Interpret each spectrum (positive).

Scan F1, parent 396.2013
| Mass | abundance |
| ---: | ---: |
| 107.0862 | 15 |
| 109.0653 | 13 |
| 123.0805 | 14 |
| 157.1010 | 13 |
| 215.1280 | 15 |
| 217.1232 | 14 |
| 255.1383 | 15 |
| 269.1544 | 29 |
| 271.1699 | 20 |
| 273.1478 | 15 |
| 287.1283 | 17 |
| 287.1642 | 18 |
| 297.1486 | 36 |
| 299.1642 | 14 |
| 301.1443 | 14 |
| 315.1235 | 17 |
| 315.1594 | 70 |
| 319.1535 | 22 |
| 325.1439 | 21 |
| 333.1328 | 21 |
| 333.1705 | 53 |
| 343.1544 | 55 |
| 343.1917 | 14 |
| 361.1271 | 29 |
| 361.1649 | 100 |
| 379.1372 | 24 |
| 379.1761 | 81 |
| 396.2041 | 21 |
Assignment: Ion C20H30NO7+, likely [M+NH4]+ of C20H26O7; structure open. Eluted at 375 s.
Assigned peaks: 396.2041: C20H30NO7+ precursor; 379.1761: C20H27O7+ (NH3 lost); 361.1649: C20H25O6+ (H2O + NH3 lost); 343.1544: C20H23O5+ (2 H2O + NH3 lost); 333.1705: C19H25O5+ (CH5NO2 lost); 325.1439: C20H21O4+ (H9NO3 lost); 315.1594: C19H23O4+ (CH7NO3 lost); 315.1235: C18H19O5+ (C2H11NO2 lost); 301.1443: C18H21O4+ (C2H9NO3 lost); 299.1642: C19H23O3+ (CH7NO4 lost); 297.1486: C19H21O3+ (CH9NO4 lost); 287.1642: C18H23O3+; 287.1283: C17H19O4+; 271.1699: C18H23O2+; 269.1544: C18H21O2+; 255.1383: C17H19O2+; 217.1232: C14H17O2+; 215.1280: C11H19O4+; 157.1010: C12H13+; 123.0805: C8H11O+; 109.0653: C7H9O+; 107.0862: C8H11+

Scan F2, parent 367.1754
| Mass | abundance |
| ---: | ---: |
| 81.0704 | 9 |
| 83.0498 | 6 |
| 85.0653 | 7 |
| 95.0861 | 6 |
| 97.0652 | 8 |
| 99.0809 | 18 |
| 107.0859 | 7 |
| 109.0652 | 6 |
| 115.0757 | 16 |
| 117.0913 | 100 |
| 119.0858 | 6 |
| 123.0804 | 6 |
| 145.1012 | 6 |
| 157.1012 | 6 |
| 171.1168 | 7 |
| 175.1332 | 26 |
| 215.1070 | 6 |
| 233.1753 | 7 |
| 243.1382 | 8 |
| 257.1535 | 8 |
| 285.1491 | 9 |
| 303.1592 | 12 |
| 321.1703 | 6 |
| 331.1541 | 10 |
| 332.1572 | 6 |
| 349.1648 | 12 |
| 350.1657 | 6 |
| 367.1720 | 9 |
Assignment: Ion C19H27O7+, likely [M+H]+ of C19H26O7; structure open. Eluted at 377 s.
Assigned peaks: 349.1648: C19H25O6+ (H2O lost); 331.1541: C19H23O5+ (2 H2O lost); 321.1703: C18H25O5+ (CH2O2 lost); 303.1592: C18H23O4+ (CH2O2 + H2O lost); 285.1491: C18H21O3+ (CH6O4 lost); 243.1382: C16H19O2+; 215.1070: C14H15O2+; 175.1332: C9H19O3+; 171.1168: C13H15+; 157.1012: C12H13+; 145.1012: C11H13+; 123.0804: C8H11O+; 119.0858: C9H11+; 117.0913: C6H13O2+; 115.0757: C6H11O2+; 109.0652: C7H9O+; 107.0859: C8H11+; 99.0809: C6H11O+; 97.0652: C6H9O+; 95.0861: C7H11+; 85.0653: C5H9O+; 83.0498: C5H7O+; 81.0704: C6H9+

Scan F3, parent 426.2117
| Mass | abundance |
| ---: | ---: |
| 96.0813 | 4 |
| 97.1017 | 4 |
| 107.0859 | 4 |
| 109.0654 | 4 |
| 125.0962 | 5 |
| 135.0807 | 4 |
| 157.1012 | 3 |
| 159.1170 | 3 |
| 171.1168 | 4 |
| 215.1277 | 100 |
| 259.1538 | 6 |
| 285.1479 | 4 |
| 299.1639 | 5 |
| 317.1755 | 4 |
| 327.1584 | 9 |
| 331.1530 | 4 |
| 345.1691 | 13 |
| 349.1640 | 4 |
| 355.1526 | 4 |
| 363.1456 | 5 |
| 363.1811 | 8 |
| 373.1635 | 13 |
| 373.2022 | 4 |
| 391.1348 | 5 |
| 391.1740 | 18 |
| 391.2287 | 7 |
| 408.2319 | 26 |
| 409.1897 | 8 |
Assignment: Ion C21H32NO8+, likely [M+NH4]+ of C21H28O8; structure open. Eluted at 379 s.
Assigned peaks: 363.1811: C20H27O6+ (CH5NO2 lost); 363.1456: C19H23O7+ (C2H9NO lost); 215.1277: C11H19O4+; 125.0962: C8H13O+; 107.0859: C8H11+; 97.1017: C7H13+

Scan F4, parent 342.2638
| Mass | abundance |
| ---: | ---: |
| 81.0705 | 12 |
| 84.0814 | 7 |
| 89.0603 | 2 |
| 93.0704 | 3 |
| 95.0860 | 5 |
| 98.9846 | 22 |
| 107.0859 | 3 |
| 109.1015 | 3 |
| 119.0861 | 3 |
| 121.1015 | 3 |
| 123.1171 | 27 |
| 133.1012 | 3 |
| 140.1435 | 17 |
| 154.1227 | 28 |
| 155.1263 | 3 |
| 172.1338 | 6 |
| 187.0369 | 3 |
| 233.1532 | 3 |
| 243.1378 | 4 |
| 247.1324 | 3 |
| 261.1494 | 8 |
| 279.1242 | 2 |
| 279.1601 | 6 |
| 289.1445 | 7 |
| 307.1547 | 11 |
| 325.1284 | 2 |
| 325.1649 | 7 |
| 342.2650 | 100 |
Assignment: Composition C19H36NO4+; not identified further. Eluted at 379 s.
Assigned peaks: 342.2650: C19H36NO4+ precursor; 172.1338: C9H18NO2+; 154.1227: C9H16NO+; 140.1435: C9H18N+; 133.1012: C10H13+; 123.1171: C9H15+; 121.1015: C9H13+; 119.0861: C9H11+; 109.1015: C8H13+; 107.0859: C8H11+; 95.0860: C7H11+; 93.0704: C7H9+; 84.0814: C5H10N+; 81.0705: C6H9+

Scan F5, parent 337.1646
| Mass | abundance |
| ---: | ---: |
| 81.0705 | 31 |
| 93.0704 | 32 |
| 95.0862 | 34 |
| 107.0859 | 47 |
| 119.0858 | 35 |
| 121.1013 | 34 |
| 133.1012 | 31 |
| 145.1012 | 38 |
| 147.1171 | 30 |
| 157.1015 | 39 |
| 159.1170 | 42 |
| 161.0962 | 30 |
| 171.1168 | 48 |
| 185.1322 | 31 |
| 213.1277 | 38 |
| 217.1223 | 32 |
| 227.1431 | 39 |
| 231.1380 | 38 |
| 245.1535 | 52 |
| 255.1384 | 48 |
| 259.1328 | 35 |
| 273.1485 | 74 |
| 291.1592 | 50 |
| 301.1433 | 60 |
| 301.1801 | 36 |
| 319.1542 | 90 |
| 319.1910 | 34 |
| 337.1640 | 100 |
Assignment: Ion C18H25O6+, likely [M+H]+ of C18H24O6; structure open. Eluted at 380 s.
Assigned peaks: 337.1640: C18H25O6+ precursor; 319.1542: C18H23O5+ (H2O lost); 291.1592: C17H23O4+ (CH2O2 lost); 273.1485: C17H21O3+ (CH2O2 + H2O lost); 259.1328: C16H19O3+ (C2H6O3 lost); 255.1384: C17H19O2+ (CH6O4 lost); 245.1535: C16H21O2+ (C2H4O4 lost); 231.1380: C15H19O2+; 227.1431: C16H19O+; 217.1223: C14H17O2+; 213.1277: C15H17O+; 185.1322: C14H17+; 171.1168: C13H15+; 161.0962: C11H13O+; 159.1170: C12H15+; 157.1015: C12H13+; 147.1171: C11H15+; 145.1012: C11H13+; 133.1012: C10H13+; 121.1013: C9H13+; 119.0858: C9H11+; 107.0859: C8H11+; 95.0862: C7H11+; 93.0704: C7H9+; 81.0705: C6H9+

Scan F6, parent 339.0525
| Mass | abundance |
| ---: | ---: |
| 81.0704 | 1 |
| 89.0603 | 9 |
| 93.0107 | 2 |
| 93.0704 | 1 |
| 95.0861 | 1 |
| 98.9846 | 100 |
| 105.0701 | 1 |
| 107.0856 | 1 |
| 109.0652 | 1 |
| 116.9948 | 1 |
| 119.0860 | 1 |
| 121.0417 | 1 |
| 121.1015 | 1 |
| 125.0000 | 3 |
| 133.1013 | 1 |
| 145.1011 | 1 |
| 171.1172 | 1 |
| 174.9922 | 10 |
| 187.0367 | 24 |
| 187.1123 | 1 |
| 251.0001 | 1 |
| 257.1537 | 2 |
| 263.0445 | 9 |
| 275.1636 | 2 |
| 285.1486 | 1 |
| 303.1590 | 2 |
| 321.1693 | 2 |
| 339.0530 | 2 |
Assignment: Unassigned. Eluted at 381 s.

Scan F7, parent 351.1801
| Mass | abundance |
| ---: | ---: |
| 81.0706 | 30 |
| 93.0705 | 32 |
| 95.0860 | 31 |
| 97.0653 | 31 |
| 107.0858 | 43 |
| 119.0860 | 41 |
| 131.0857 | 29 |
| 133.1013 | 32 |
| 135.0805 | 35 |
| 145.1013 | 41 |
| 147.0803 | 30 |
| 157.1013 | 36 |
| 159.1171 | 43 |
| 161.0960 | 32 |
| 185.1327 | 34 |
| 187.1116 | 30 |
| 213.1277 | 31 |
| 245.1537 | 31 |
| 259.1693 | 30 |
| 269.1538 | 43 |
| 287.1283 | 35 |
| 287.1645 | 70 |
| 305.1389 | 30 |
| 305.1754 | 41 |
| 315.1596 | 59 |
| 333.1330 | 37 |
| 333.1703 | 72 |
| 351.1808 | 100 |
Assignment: Ion C19H27O6+, likely [M+H]+ of C19H26O6; structure open. Eluted at 381 s.
Assigned peaks: 351.1808: C19H27O6+ precursor; 333.1703: C19H25O5+ (H2O lost); 315.1596: C19H23O4+ (2 H2O lost); 305.1754: C18H25O4+ (CH2O2 lost); 305.1389: C17H21O5+ (C2H6O lost); 287.1645: C18H23O3+ (CH2O2 + H2O lost); 287.1283: C17H19O4+ (C2H8O2 lost); 269.1538: C18H21O2+ (CH6O4 lost); 259.1693: C17H23O2+ (C2H4O4 lost); 245.1537: C16H21O2+; 213.1277: C15H17O+; 187.1116: C13H15O+; 185.1327: C14H17+; 161.0960: C11H13O+; 159.1171: C12H15+; 157.1013: C12H13+; 147.0803: C10H11O+; 145.1013: C11H13+; 135.0805: C9H11O+; 133.1013: C10H13+; 131.0857: C10H11+; 119.0860: C9H11+; 107.0858: C8H11+; 97.0653: C6H9O+; 95.0860: C7H11+; 93.0705: C7H9+; 81.0706: C6H9+

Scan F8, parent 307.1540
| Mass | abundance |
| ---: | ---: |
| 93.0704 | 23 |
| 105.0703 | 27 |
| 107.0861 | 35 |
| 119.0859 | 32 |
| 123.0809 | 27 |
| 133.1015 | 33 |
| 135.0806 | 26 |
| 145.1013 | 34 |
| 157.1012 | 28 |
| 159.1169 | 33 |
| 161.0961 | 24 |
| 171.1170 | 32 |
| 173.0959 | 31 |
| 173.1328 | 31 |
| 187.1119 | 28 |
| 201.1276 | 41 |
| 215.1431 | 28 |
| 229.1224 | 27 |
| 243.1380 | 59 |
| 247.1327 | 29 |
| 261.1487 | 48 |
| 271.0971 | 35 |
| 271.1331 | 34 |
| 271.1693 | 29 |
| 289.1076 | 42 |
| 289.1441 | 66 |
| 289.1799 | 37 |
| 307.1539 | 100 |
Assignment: Composition C17H23O5+; not identified further. Eluted at 381 s.
Assigned peaks: 307.1539: C17H23O5+ precursor; 289.1441: C17H21O4+ (H2O lost); 271.1331: C17H19O3+ (2 H2O lost); 261.1487: C16H21O3+ (CH2O2 lost); 243.1380: C16H19O2+ (CH2O2 + H2O lost); 229.1224: C15H17O2+ (C2H6O3 lost); 215.1431: C15H19O+ (C2H4O4 lost); 201.1276: C14H17O+; 187.1119: C13H15O+; 173.1328: C13H17+; 173.0959: C12H13O+; 171.1170: C13H15+; 161.0961: C11H13O+; 159.1169: C12H15+; 157.1012: C12H13+; 145.1013: C11H13+; 135.0806: C9H11O+; 133.1015: C10H13+; 123.0809: C8H11O+; 119.0859: C9H11+; 107.0861: C8H11+; 105.0703: C8H9+; 93.0704: C7H9+

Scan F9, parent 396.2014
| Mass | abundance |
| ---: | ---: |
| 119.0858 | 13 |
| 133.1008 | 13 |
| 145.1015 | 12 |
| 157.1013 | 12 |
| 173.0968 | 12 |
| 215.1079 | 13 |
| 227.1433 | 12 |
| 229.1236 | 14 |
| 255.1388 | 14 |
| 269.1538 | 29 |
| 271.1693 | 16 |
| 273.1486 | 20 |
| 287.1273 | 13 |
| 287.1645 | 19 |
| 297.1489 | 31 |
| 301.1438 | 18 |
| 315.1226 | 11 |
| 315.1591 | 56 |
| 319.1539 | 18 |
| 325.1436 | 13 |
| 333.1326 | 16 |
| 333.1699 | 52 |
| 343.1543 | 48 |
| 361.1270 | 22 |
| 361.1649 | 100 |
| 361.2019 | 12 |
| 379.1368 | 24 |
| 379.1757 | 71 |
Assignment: Ion C20H30NO7+, likely [M+NH4]+ of C20H26O7; structure open. Eluted at 382 s.
Assigned peaks: 379.1757: C20H27O7+ (NH3 lost); 361.1649: C20H25O6+ (H2O + NH3 lost); 343.1543: C20H23O5+ (2 H2O + NH3 lost); 333.1699: C19H25O5+ (CH5NO2 lost); 325.1436: C20H21O4+ (H9NO3 lost); 315.1591: C19H23O4+ (CH7NO3 lost); 301.1438: C18H21O4+ (C2H9NO3 lost); 297.1489: C19H21O3+ (CH9NO4 lost); 287.1645: C18H23O3+; 273.1486: C17H21O3+; 271.1693: C18H23O2+; 269.1538: C18H21O2+; 255.1388: C17H19O2+; 229.1236: C15H17O2+; 227.1433: C16H19O+; 215.1079: C14H15O2+; 173.0968: C12H13O+; 157.1013: C12H13+; 145.1015: C11H13+; 133.1008: C10H13+; 119.0858: C9H11+

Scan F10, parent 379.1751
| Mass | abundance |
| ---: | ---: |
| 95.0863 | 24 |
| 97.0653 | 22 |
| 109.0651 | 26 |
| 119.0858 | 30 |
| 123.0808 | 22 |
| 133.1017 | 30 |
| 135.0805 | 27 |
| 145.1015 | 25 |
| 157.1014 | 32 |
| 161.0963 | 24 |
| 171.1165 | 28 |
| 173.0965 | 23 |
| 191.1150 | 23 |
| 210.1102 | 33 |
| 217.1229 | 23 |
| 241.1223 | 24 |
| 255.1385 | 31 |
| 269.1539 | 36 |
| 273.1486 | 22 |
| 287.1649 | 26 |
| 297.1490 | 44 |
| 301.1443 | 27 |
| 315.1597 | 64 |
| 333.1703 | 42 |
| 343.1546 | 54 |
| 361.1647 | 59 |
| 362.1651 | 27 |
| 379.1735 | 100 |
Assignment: Not annotated. Eluted at 382 s.

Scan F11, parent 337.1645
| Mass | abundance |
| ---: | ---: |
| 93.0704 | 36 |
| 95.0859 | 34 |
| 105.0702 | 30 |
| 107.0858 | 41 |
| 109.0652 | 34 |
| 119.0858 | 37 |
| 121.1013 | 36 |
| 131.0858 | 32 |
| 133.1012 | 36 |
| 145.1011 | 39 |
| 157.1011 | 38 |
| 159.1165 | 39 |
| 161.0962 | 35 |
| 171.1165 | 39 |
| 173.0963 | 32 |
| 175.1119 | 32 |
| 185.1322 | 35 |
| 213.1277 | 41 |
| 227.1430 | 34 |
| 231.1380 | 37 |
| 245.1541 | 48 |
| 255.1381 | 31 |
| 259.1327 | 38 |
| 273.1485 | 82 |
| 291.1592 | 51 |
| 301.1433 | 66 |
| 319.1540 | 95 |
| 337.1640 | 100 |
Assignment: Ion C18H25O6+, likely [M+H]+ of C18H24O6; structure open. Eluted at 385 s.
Assigned peaks: 337.1640: C18H25O6+ precursor; 319.1540: C18H23O5+ (H2O lost); 291.1592: C17H23O4+ (CH2O2 lost); 273.1485: C17H21O3+ (CH2O2 + H2O lost); 255.1381: C17H19O2+ (CH6O4 lost); 245.1541: C16H21O2+ (C2H4O4 lost); 231.1380: C15H19O2+; 227.1430: C16H19O+; 213.1277: C15H17O+; 185.1322: C14H17+; 175.1119: C12H15O+; 173.0963: C12H13O+; 171.1165: C13H15+; 161.0962: C11H13O+; 159.1165: C12H15+; 157.1011: C12H13+; 145.1011: C11H13+; 133.1012: C10H13+; 131.0858: C10H11+; 121.1013: C9H13+; 119.0858: C9H11+; 109.0652: C7H9O+; 107.0858: C8H11+; 105.0702: C8H9+; 95.0859: C7H11+; 93.0704: C7H9+

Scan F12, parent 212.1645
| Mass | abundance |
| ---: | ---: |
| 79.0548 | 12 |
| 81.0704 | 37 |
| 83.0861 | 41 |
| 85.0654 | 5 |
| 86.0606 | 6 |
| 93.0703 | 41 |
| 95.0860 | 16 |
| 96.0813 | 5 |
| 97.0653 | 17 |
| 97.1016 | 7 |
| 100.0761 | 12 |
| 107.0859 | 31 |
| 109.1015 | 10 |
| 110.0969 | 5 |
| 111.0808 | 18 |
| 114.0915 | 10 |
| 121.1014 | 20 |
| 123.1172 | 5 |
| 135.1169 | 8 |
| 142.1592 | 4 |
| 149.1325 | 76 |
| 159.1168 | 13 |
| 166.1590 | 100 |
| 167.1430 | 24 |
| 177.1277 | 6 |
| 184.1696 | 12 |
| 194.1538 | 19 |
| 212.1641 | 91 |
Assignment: Composition C12H22NO2+; not identified further. Eluted at 386 s.
Assigned peaks: 212.1641: C12H22NO2+ precursor; 194.1538: C12H20NO+ (H2O lost); 184.1696: C11H22NO+ (CO lost); 177.1277: C12H17O+ (H2O + NH3 lost); 167.1430: C11H19O+ (CH3NO lost); 166.1590: C11H20N+ (CH2O2 lost); 159.1168: C12H15+ (2 H2O + NH3 lost); 149.1325: C11H17+ (CH5NO2 lost); 142.1592: C9H20N+ (C3H2O2 lost); 135.1169: C10H15+ (C2H7NO2 lost); 123.1172: C9H15+ (C3H7NO2 lost); 121.1014: C9H13+ (C3H9NO2 lost); 114.0915: C6H12NO+ (C6H10O lost); 111.0808: C7H11O+; 110.0969: C7H12N+; 109.1015: C8H13+; 107.0859: C8H11+; 100.0761: C5H10NO+; 97.1016: C7H13+; 97.0653: C6H9O+; 96.0813: C6H10N+; 95.0860: C7H11+; 93.0703: C7H9+; 86.0606: C4H8NO+; 85.0654: C5H9O+; 83.0861: C6H11+; 81.0704: C6H9+; 79.0548: C6H7+

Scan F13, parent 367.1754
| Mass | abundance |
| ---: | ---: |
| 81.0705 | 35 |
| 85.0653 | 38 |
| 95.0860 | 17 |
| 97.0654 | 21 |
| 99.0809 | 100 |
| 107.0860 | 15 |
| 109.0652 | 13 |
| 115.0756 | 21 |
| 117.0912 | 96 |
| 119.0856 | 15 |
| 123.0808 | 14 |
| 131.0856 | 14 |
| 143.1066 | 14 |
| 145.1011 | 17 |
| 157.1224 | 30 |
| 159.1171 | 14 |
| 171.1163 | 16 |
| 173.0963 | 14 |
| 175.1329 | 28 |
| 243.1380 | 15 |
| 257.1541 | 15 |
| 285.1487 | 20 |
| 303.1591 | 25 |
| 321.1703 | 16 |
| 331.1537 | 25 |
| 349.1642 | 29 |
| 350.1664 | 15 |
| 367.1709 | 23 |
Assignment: Composition C19H27O7+; not identified further. Eluted at 386 s.
Assigned peaks: 321.1703: C18H25O5+ (CH2O2 lost); 303.1591: C18H23O4+ (CH2O2 + H2O lost); 285.1487: C18H21O3+ (CH6O4 lost); 257.1541: C17H21O2+; 243.1380: C16H19O2+; 175.1329: C9H19O3+; 173.0963: C12H13O+; 159.1171: C12H15+; 157.1224: C9H17O2+; 145.1011: C11H13+; 143.1066: C8H15O2+; 131.0856: C10H11+; 123.0808: C8H11O+; 119.0856: C9H11+; 117.0912: C6H13O2+; 115.0756: C6H11O2+; 109.0652: C7H9O+; 107.0860: C8H11+; 99.0809: C6H11O+; 97.0654: C6H9O+; 95.0860: C7H11+; 85.0653: C5H9O+; 81.0705: C6H9+

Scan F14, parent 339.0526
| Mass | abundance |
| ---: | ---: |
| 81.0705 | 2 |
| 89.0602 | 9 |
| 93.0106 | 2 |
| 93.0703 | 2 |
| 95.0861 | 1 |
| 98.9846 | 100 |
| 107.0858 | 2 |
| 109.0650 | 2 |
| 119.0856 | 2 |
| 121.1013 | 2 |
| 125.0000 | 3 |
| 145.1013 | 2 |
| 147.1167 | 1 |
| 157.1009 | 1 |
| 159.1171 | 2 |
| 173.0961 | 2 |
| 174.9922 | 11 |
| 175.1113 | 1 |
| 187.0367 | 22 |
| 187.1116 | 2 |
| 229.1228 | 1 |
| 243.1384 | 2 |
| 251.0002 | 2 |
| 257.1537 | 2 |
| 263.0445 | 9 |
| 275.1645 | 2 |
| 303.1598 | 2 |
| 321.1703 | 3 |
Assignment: Unknown. Eluted at 387 s.

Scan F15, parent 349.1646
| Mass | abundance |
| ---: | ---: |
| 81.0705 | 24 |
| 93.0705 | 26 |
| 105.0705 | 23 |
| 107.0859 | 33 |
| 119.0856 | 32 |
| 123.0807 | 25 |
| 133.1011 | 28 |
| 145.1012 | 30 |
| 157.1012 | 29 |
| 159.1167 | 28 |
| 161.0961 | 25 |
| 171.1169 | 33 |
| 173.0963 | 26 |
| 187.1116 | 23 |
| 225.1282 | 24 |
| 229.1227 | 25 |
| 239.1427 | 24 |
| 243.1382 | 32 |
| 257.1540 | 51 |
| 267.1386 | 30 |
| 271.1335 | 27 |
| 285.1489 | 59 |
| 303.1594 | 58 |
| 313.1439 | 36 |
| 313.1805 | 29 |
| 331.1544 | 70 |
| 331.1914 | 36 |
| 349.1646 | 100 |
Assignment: Composition C19H25O6+; not identified further. Eluted at 387 s.
Assigned peaks: 349.1646: C19H25O6+ precursor; 331.1544: C19H23O5+ (H2O lost); 313.1439: C19H21O4+ (2 H2O lost); 303.1594: C18H23O4+ (CH2O2 lost); 285.1489: C18H21O3+ (CH2O2 + H2O lost); 271.1335: C17H19O3+ (C2H6O3 lost); 267.1386: C18H19O2+ (CH6O4 lost); 257.1540: C17H21O2+ (C2H4O4 lost); 243.1382: C16H19O2+; 229.1227: C15H17O2+; 225.1282: C16H17O+; 187.1116: C13H15O+; 173.0963: C12H13O+; 171.1169: C13H15+; 161.0961: C11H13O+; 159.1167: C12H15+; 157.1012: C12H13+; 145.1012: C11H13+; 133.1011: C10H13+; 123.0807: C8H11O+; 119.0856: C9H11+; 107.0859: C8H11+; 105.0705: C8H9+; 93.0705: C7H9+; 81.0705: C6H9+

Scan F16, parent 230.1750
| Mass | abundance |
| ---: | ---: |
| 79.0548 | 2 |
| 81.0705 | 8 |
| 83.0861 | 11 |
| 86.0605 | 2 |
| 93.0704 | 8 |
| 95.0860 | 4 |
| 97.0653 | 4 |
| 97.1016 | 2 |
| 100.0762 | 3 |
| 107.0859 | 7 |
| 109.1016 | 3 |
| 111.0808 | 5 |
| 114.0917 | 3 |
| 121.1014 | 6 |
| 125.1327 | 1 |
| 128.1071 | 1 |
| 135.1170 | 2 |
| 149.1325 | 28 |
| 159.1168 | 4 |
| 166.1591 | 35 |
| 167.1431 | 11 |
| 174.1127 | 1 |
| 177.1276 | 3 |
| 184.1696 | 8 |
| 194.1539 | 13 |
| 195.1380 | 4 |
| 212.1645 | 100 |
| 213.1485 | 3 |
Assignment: Ion C12H24NO3+, likely [M+H]+ of C12H23NO3; structure open. Likely class: Fatty Acyls. Eluted at 387 s.
Ranked candidates for C12H23NO3 [M+H]+: 0.21 12-amino-12-oxododecanoic acid, NC(=O)CCCCCCCCCCC(=O)O (in silico); 0.79 something else
Assigned peaks: 212.1645: C12H22NO2+ (H2O lost); 195.1380: C12H19O2+ (H2O + NH3 lost); 194.1539: C12H20NO+ (2 H2O lost); 184.1696: C11H22NO+ (CH2O2 lost); 167.1431: C11H19O+ (CH5NO2 lost); 166.1591: C11H20N+ (CH2O2 + H2O lost); 159.1168: C12H15+ (H9NO3 lost); 149.1325: C11H17+ (CH7NO3 lost); 121.1014: C9H13+; 111.0808: C7H11O+; 107.0859: C8H11+; 95.0860: C7H11+; 93.0704: C7H9+; 83.0861: C6H11+; 81.0705: C6H9+

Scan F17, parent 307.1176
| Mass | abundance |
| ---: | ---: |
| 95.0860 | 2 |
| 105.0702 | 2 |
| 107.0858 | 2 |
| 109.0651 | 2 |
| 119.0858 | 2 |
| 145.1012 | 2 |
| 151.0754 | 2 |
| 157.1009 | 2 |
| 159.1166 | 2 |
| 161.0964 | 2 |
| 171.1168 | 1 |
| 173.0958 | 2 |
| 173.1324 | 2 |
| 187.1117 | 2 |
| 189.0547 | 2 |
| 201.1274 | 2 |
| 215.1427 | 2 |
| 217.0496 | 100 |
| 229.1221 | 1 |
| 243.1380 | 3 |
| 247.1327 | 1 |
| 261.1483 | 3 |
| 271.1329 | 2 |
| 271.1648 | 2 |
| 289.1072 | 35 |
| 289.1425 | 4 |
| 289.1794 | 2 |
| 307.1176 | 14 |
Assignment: Ion C16H19O6+, likely [M+H]+ of C16H18O6; structure open. Eluted at 388 s.
Assigned peaks: 307.1176: C16H19O6+ precursor; 289.1072: C16H17O5+ (H2O lost); 217.0496: C12H9O4+ (C4H10O2 lost)

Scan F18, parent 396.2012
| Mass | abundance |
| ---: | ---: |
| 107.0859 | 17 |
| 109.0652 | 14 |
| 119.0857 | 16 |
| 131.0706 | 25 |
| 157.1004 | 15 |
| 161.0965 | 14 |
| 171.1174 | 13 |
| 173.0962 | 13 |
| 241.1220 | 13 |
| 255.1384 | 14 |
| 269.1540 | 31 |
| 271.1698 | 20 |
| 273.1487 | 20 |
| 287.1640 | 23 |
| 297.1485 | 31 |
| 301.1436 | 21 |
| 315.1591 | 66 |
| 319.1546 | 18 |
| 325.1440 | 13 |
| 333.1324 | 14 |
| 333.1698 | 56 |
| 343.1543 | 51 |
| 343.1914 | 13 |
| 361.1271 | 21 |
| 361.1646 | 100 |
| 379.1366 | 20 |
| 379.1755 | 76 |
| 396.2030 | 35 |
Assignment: Ion C20H30NO7+, likely [M+NH4]+ of C20H26O7; structure open. Eluted at 388 s.
Assigned peaks: 396.2030: C20H30NO7+ precursor; 379.1755: C20H27O7+ (NH3 lost); 361.1646: C20H25O6+ (H2O + NH3 lost); 343.1543: C20H23O5+ (2 H2O + NH3 lost); 333.1698: C19H25O5+ (CH5NO2 lost); 325.1440: C20H21O4+ (H9NO3 lost); 319.1546: C18H23O5+ (C2H7NO2 lost); 315.1591: C19H23O4+ (CH7NO3 lost); 301.1436: C18H21O4+ (C2H9NO3 lost); 273.1487: C17H21O3+; 271.1698: C18H23O2+; 269.1540: C18H21O2+; 255.1384: C17H19O2+; 173.0962: C12H13O+; 171.1174: C13H15+; 161.0965: C11H13O+; 131.0706: C6H11O3+; 119.0857: C9H11+; 109.0652: C7H9O+; 107.0859: C8H11+

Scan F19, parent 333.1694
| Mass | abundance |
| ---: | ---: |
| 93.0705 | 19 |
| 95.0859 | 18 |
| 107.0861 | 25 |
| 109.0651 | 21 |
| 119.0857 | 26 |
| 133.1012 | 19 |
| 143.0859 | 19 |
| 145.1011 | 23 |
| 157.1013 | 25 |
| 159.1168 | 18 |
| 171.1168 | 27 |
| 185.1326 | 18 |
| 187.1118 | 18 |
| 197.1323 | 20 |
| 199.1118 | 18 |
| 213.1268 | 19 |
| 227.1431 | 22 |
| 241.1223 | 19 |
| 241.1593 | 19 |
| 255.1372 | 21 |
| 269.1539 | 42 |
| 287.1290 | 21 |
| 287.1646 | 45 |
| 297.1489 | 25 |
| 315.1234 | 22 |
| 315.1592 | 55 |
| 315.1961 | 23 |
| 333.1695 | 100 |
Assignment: Composition C19H25O5+; not identified further. Eluted at 389 s.
Assigned peaks: 333.1695: C19H25O5+ precursor; 315.1592: C19H23O4+ (H2O lost); 297.1489: C19H21O3+ (2 H2O lost); 287.1646: C18H23O3+ (CH2O2 lost); 287.1290: C17H19O4+ (C2H6O lost); 269.1539: C18H21O2+ (CH2O2 + H2O lost); 241.1593: C17H21O+ (C2H4O4 lost); 241.1223: C16H17O2+ (C3H8O3 lost); 227.1431: C16H19O+; 199.1118: C14H15O+; 197.1323: C15H17+; 187.1118: C13H15O+; 185.1326: C14H17+; 171.1168: C13H15+; 159.1168: C12H15+; 157.1013: C12H13+; 145.1011: C11H13+; 143.0859: C11H11+; 133.1012: C10H13+; 119.0857: C9H11+; 109.0651: C7H9O+; 107.0861: C8H11+; 95.0859: C7H11+; 93.0705: C7H9+

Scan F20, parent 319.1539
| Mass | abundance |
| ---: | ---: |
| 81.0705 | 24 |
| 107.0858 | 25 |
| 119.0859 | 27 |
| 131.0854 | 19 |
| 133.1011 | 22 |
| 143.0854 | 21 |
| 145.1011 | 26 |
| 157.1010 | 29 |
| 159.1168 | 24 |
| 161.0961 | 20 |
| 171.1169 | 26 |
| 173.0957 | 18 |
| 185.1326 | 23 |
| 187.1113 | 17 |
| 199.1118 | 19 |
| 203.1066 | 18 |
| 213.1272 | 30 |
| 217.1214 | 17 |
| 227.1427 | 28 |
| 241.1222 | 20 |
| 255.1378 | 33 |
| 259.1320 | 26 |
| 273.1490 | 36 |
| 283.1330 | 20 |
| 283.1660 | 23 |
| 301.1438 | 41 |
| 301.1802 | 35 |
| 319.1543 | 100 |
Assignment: Composition C18H23O5+; not identified further. Eluted at 391 s.
Assigned peaks: 319.1543: C18H23O5+ precursor; 301.1438: C18H21O4+ (H2O lost); 283.1330: C18H19O3+ (2 H2O lost); 273.1490: C17H21O3+ (CH2O2 lost); 241.1222: C16H17O2+ (C2H6O3 lost); 213.1272: C15H17O+; 203.1066: C13H15O2+; 199.1118: C14H15O+; 185.1326: C14H17+; 173.0957: C12H13O+; 171.1169: C13H15+; 161.0961: C11H13O+; 159.1168: C12H15+; 157.1010: C12H13+; 145.1011: C11H13+; 143.0854: C11H11+; 133.1011: C10H13+; 131.0854: C10H11+; 119.0859: C9H11+; 107.0858: C8H11+; 81.0705: C6H9+

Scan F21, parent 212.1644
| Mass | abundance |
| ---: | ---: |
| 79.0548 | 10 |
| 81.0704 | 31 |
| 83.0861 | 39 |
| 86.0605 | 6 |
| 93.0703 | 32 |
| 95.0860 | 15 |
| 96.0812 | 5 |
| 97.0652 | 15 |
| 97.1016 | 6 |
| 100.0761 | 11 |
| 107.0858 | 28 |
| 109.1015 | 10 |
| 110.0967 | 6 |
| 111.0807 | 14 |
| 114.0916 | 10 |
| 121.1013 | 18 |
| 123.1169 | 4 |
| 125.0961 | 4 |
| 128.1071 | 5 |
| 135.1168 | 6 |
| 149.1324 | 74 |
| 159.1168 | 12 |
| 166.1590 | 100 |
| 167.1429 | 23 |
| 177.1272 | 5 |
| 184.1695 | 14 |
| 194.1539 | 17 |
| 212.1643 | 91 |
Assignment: Composition C12H22NO2+; not identified further. Eluted at 391 s.
Ranked candidates: 0.16 azacyclotridecane-2,13-dione, O=C1CCCCCCCCCCC(=O)N1 as [M+H]+; 0.09 12-amino-12-oxododecanoic acid, NC(=O)CCCCCCCCCCC(=O)O as [M+H-H2O]+ (in silico); 0.75 something else
Assigned peaks: 212.1643: C12H22NO2+ precursor; 194.1539: C12H20NO+ (H2O lost); 184.1695: C11H22NO+ (CO lost); 177.1272: C12H17O+ (H2O + NH3 lost); 167.1429: C11H19O+ (CH3NO lost); 166.1590: C11H20N+ (CH2O2 lost); 159.1168: C12H15+ (2 H2O + NH3 lost); 149.1324: C11H17+ (CH5NO2 lost); 135.1168: C10H15+ (C2H7NO2 lost); 128.1071: C7H14NO+ (C5H8O lost); 125.0961: C8H13O+ (C4H9NO lost); 123.1169: C9H15+ (C3H7NO2 lost); 121.1013: C9H13+ (C3H9NO2 lost); 114.0916: C6H12NO+ (C6H10O lost); 111.0807: C7H11O+; 110.0967: C7H12N+; 109.1015: C8H13+; 107.0858: C8H11+; 100.0761: C5H10NO+; 97.1016: C7H13+; 97.0652: C6H9O+; 96.0812: C6H10N+; 95.0860: C7H11+; 93.0703: C7H9+; 86.0605: C4H8NO+; 83.0861: C6H11+; 81.0704: C6H9+; 79.0548: C6H7+

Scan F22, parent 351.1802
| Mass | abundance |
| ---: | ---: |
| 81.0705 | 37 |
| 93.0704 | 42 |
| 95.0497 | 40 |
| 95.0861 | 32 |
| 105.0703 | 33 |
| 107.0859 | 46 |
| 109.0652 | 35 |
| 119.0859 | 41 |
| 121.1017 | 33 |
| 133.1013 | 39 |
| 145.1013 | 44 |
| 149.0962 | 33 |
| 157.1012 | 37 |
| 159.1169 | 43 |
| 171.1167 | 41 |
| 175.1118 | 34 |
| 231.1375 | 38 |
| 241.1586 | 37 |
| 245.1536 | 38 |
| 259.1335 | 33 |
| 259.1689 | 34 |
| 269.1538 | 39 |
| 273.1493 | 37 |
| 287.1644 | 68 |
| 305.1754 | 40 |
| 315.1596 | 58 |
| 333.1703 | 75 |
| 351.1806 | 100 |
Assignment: Composition C19H27O6+; not identified further. Eluted at 393 s.
Assigned peaks: 351.1806: C19H27O6+ precursor; 333.1703: C19H25O5+ (H2O lost); 315.1596: C19H23O4+ (2 H2O lost); 305.1754: C18H25O4+ (CH2O2 lost); 287.1644: C18H23O3+ (CH2O2 + H2O lost); 273.1493: C17H21O3+ (C2H6O3 lost); 269.1538: C18H21O2+ (CH6O4 lost); 259.1335: C16H19O3+ (C3H8O3 lost); 245.1536: C16H21O2+; 241.1586: C17H21O+; 175.1118: C12H15O+; 171.1167: C13H15+; 159.1169: C12H15+; 157.1012: C12H13+; 149.0962: C10H13O+; 145.1013: C11H13+; 133.1013: C10H13+; 121.1017: C9H13+; 119.0859: C9H11+; 109.0652: C7H9O+; 107.0859: C8H11+; 105.0703: C8H9+; 95.0861: C7H11+; 95.0497: C6H7O+; 93.0704: C7H9+; 81.0705: C6H9+

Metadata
Source given for the study: environmental samples
Acquired on: Q Exactive
Study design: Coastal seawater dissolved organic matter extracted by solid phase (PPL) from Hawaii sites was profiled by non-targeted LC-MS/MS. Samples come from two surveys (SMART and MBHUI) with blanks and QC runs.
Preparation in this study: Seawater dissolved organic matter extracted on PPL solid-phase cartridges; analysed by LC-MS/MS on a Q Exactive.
Sample: material: seawater dissolved organic matter (PPL extract); extract: PPL solid phase extraction; setting: coastal survey (MBHUI)
Data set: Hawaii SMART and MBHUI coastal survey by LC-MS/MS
